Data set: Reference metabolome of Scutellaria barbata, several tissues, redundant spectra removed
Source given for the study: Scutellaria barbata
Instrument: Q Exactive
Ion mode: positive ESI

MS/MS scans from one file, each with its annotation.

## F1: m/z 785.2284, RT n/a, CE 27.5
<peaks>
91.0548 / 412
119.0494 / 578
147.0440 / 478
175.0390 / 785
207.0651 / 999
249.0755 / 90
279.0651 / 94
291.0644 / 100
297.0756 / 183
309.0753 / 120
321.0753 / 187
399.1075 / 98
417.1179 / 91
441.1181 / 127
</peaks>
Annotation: C38H41O18+; most likely C38H40O18 as [M+H]+. No structure assigned. Class: Flavonoids. (p = 0.99).
Annotated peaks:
  441.1181: C23H21O9+
  417.1179: C21H21O9+
  399.1075: C21H19O8+
  321.0753: C19H13O5+
  309.0753: C18H13O5+
  297.0756: C17H13O5+
  279.0651: C17H11O4+
  249.0755: C13H13O5+
  207.0651: C11H11O4+
  175.0390: C10H7O3+
  147.0440: C9H7O2+
  119.0494: C8H7O+
  91.0548: C7H7+

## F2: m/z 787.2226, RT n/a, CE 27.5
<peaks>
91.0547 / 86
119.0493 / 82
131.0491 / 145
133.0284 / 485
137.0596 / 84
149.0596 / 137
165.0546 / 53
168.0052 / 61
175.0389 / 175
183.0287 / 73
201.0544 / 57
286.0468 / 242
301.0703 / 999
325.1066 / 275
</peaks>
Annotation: Not annotated.

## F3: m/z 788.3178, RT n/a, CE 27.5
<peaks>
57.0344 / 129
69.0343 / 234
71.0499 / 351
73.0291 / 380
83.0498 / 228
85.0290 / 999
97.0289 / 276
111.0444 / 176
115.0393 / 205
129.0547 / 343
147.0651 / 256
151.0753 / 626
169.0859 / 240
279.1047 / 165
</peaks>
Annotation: C32H54NO21+; most likely C32H50O21 as [M+NH4]+. No structure assigned. Class: Organooxygen compounds. (p = 1.00).
Annotated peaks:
  279.1047: C21H13N+•
  169.0859: C9H13O3+
  151.0753: C9H11O2+
  147.0651: C6H11O4+
  129.0547: C6H9O3+
  115.0393: C5H7O3+
  111.0444: C6H7O2+
  97.0289: C5H5O2+
  85.0290: C4H5O2+
  83.0498: C5H7O+
  73.0291: C3H5O2+
  71.0499: C4H7O+
  69.0343: C4H5O+
  57.0344: C3H5O+

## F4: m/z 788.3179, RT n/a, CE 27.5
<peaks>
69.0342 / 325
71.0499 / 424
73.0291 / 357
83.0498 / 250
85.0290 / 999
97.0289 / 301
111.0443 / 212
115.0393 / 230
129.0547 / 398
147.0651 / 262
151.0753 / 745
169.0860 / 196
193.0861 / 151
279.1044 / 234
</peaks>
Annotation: The ion is C32H54NO21+. Class: Organooxygen compounds. (p = 1.00).
Annotated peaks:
  279.1044: C21H13N+•
  193.0861: C11H13O3+
  169.0860: C9H13O3+
  151.0753: C9H11O2+
  147.0651: C6H11O4+
  129.0547: C6H9O3+
  115.0393: C5H7O3+
  111.0443: C6H7O2+
  97.0289: C5H5O2+
  85.0290: C4H5O2+
  83.0498: C5H7O+
  73.0291: C3H5O2+
  71.0499: C4H7O+
  69.0342: C4H5O+

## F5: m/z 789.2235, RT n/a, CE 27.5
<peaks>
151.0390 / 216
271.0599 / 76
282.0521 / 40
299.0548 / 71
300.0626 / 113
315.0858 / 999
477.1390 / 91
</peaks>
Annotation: Unknown.

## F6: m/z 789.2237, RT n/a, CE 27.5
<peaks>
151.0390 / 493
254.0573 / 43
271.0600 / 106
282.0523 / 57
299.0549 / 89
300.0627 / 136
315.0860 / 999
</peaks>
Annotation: Not annotated.

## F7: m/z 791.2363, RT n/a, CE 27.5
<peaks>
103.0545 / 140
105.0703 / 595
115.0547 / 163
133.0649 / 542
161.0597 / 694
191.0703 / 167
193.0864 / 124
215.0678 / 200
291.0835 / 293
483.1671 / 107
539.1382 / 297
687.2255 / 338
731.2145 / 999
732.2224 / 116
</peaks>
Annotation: C35H44NaO19+; most likely C35H44O19 as [M+Na]+. No structure assigned. (p = 0.98).
Annotated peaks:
  732.2224: C33H41NaO17+•
  731.2145: C33H40NaO17+ (C2H4O2 lost)
  687.2255: C32H40NaO15+
  539.1382: C22H28NaO14+
  483.1671: C26H27O9+
  291.0835: C13H16NaO6+
  215.0678: C11H12NaO3+
  193.0864: C11H13O3+
  191.0703: C11H11O3+
  161.0597: C10H9O2+
  133.0649: C9H9O+
  115.0547: C9H7+
  105.0703: C8H9+
  103.0545: C8H7+

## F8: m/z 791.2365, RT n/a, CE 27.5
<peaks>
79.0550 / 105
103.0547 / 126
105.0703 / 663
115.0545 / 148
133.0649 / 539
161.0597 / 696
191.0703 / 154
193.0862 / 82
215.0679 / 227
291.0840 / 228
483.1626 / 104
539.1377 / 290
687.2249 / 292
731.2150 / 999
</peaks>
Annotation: C35H44NaO19+; most likely C35H44O19 as [M+Na]+. No structure assigned. (p = 0.98).
Annotated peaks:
  731.2150: C33H40NaO17+ (C2H4O2 lost)
  687.2249: C32H40NaO15+
  539.1377: C22H28NaO14+
  483.1626: C24H28NaO9+
  291.0840: C13H16NaO6+
  215.0679: C11H12NaO3+
  193.0862: C11H13O3+
  191.0703: C11H11O3+
  161.0597: C10H9O2+
  133.0649: C9H9O+
  115.0545: C9H7+
  105.0703: C8H9+
  103.0547: C8H7+
  79.0550: C6H7+

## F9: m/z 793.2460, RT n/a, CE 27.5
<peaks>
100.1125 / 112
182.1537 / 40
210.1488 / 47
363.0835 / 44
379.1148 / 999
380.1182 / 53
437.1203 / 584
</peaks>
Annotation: No confident match or formula.

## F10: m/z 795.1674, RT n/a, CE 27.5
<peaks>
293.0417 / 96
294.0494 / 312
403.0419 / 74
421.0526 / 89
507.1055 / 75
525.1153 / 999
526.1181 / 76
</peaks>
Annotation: No annotation.

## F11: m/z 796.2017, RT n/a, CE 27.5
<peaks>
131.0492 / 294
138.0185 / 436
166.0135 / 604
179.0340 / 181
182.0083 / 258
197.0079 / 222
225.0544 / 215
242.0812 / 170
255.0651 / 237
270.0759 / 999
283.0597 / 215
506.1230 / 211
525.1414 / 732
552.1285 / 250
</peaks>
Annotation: No confident match or formula.

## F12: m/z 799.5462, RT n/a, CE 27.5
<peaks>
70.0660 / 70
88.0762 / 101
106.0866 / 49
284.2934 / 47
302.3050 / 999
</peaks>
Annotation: No annotation.

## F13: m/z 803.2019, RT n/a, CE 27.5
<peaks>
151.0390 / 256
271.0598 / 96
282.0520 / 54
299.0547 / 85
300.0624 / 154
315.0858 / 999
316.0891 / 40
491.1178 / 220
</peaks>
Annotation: No annotation.

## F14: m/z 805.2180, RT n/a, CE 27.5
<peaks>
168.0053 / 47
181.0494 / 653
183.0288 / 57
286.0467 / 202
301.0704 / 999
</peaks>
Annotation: Not annotated.

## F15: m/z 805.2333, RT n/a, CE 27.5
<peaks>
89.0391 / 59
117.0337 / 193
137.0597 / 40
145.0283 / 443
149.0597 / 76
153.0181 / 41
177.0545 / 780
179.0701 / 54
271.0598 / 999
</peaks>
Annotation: No annotation.

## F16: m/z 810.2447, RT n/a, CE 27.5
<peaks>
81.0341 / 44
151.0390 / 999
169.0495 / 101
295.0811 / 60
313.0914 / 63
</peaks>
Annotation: C36H44NO20+; most likely C36H40O20 as [M+NH4]+. No structure assigned. Class: Tannins. (p = 0.96).
Annotated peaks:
  313.0914: C14H17O8+
  295.0811: C14H15O7+
  169.0495: C8H9O4+
  151.0390: C8H7O3+
  81.0341: C5H5O+
Candidates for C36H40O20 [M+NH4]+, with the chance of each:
  COc1cc(C(=O)OCC2OC(Oc3ccc(C(=O)OCC4OC(Oc5ccc(C(=O)O)cc5OC)C(O)C(O)C4O)cc3OC)C(O)C(O)C2O)ccc1O (in silico), p=0.10
  not listed, p=0.90

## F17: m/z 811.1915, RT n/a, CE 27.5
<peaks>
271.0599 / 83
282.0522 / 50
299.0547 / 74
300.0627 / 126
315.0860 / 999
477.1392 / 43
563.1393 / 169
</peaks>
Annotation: No confident match or formula.

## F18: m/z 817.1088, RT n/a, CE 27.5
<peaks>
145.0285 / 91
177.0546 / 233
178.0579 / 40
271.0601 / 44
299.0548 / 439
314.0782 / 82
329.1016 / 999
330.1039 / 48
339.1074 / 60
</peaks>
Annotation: Not annotated.

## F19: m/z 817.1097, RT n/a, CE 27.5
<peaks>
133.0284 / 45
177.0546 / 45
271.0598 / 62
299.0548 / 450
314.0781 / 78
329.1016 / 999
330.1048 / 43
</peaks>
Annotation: Not annotated.

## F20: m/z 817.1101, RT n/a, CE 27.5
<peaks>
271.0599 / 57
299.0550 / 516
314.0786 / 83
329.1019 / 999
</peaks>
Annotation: No annotation.

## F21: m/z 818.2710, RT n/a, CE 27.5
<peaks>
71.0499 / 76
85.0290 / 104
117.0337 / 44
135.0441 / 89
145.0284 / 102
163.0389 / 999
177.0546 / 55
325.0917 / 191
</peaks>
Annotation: C35H48NO21+; most likely C35H44O21 as [M+NH4]+. No structure assigned. (p = 0.94).
Annotated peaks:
  325.0917: C15H17O8+
  177.0546: C10H9O3+
  163.0389: C9H7O3+
  145.0284: C9H5O2+
  135.0441: C8H7O2+
  117.0337: C8H5O+
  85.0290: C4H5O2+
  71.0499: C4H7O+

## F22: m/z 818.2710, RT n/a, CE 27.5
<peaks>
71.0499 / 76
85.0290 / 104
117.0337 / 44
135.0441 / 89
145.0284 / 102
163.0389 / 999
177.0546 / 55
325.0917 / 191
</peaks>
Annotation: C35H48NO21+; most likely C35H44O21 as [M+NH4]+. No structure assigned. (p = 0.94).
Annotated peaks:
  325.0917: C15H17O8+
  177.0546: C10H9O3+
  163.0389: C9H7O3+
  145.0284: C9H5O2+
  135.0441: C8H7O2+
  117.0337: C8H5O+
  85.0290: C4H5O2+
  71.0499: C4H7O+

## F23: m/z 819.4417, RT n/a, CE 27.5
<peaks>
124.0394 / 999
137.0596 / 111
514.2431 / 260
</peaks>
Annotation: No annotation.

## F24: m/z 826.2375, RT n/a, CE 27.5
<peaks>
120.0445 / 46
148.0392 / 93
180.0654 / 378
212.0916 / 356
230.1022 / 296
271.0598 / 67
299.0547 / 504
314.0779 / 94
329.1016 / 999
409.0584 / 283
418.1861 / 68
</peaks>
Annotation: Not annotated.

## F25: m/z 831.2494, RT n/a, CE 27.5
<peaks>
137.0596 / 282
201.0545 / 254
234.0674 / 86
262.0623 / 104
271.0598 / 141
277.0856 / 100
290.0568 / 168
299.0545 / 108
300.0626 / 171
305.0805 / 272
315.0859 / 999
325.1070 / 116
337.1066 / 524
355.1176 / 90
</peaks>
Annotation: Unknown.

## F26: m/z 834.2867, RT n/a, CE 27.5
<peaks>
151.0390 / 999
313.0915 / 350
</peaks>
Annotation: Not annotated.

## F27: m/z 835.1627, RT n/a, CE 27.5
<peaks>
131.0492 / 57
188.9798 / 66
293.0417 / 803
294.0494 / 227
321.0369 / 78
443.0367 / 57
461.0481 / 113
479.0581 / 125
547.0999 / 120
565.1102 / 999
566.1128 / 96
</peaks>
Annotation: Unknown.

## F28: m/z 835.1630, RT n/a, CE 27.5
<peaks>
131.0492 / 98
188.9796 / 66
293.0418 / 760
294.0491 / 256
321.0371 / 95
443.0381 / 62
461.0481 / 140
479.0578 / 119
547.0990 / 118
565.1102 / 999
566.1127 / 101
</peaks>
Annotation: No annotation.

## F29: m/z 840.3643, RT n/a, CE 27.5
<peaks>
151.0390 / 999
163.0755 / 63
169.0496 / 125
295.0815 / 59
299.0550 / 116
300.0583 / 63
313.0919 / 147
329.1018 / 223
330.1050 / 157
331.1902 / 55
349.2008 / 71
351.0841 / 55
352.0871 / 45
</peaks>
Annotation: No annotation.

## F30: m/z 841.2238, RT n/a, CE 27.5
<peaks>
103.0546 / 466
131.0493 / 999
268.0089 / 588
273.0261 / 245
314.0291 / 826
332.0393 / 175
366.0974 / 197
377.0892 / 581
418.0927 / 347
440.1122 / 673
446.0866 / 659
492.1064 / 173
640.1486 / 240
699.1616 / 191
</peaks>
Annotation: No confident match or formula.
